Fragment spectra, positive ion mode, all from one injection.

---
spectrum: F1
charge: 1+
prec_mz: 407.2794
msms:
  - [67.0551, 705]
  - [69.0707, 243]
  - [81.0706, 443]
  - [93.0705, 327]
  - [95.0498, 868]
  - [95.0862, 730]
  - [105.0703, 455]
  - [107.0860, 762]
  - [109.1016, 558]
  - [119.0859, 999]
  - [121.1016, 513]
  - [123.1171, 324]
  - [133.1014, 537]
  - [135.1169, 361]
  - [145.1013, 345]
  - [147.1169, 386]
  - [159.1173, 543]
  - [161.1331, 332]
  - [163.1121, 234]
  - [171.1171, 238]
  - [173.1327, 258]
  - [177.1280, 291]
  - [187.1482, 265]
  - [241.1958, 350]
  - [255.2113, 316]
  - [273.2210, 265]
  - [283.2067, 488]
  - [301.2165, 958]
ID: The ion is C24H39O5+. Class: Prenol lipids. Collision energy 27.5.
Peaks: m/z 301.2165 C20H29O2+; m/z 273.2210 C19H29O+; m/z 255.2113 C19H27+; m/z 241.1958 C18H25+; m/z 187.1482 C14H19+; m/z 177.1280 C12H17O+; m/z 173.1327 C13H17+; m/z 171.1171 C13H15+; m/z 163.1121 C11H15O+; m/z 161.1331 C12H17+; m/z 159.1173 C12H15+; m/z 147.1169 C11H15+; m/z 145.1013 C11H13+; m/z 135.1169 C10H15+; m/z 133.1014 C10H13+; m/z 123.1171 C9H15+; m/z 121.1016 C9H13+; m/z 119.0859 C9H11+; m/z 109.1016 C8H13+; m/z 107.0860 C8H11+; m/z 105.0703 C8H9+; m/z 95.0862 C7H11+; m/z 95.0498 C6H7O+; m/z 93.0705 C7H9+; m/z 81.0706 C6H9+; m/z 69.0707 C5H9+; m/z 67.0551 C5H7+

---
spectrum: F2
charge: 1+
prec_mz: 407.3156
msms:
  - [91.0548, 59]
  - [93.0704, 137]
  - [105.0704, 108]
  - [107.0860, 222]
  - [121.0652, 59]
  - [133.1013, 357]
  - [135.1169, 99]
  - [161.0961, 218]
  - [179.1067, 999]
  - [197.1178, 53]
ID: The ion is C25H43O4+. Collision energy 27.5.
Peaks: m/z 197.1178 C11H17O3+; m/z 179.1067 C11H15O2+; m/z 161.0961 C11H13O+; m/z 135.1169 C10H15+; m/z 133.1013 C10H13+; m/z 121.0652 C8H9O+; m/z 107.0860 C8H11+; m/z 105.0704 C8H9+; m/z 93.0704 C7H9+; m/z 91.0548 C7H7+

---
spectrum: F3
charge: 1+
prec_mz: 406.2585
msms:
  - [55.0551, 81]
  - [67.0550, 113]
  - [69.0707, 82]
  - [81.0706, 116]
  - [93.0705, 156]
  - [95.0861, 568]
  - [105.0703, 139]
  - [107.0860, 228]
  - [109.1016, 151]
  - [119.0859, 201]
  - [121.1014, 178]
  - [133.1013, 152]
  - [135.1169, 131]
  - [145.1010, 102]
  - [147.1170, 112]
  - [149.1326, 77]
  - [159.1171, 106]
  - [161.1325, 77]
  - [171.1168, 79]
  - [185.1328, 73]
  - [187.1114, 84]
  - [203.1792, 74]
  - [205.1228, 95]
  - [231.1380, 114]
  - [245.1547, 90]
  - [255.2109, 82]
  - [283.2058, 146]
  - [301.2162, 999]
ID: The ion is C23H36NO5+. Class: Prenol lipids. Collision energy 27.5.
Peaks: m/z 301.2162 C20H29O2+; m/z 283.2058 C20H27O+; m/z 255.2109 C19H27+; m/z 245.1547 C16H21O2+; m/z 231.1380 C15H19O2+; m/z 205.1228 C13H17O2+; m/z 203.1792 C15H23+; m/z 187.1114 C13H15O+; m/z 185.1328 C14H17+; m/z 171.1168 C13H15+; m/z 161.1325 C12H17+; m/z 159.1171 C12H15+; m/z 149.1326 C11H17+; m/z 147.1170 C11H15+; m/z 145.1010 C11H13+; m/z 135.1169 C10H15+; m/z 133.1013 C10H13+; m/z 121.1014 C9H13+; m/z 119.0859 C9H11+; m/z 109.1016 C8H13+; m/z 107.0860 C8H11+; m/z 105.0703 C8H9+; m/z 95.0861 C7H11+; m/z 93.0705 C7H9+; m/z 81.0706 C6H9+; m/z 69.0707 C5H9+; m/z 67.0550 C5H7+; m/z 55.0551 C4H7+

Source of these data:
Organism listed for the study: Solidago canadensis
Mass spectrometer: Q Exactive
Title: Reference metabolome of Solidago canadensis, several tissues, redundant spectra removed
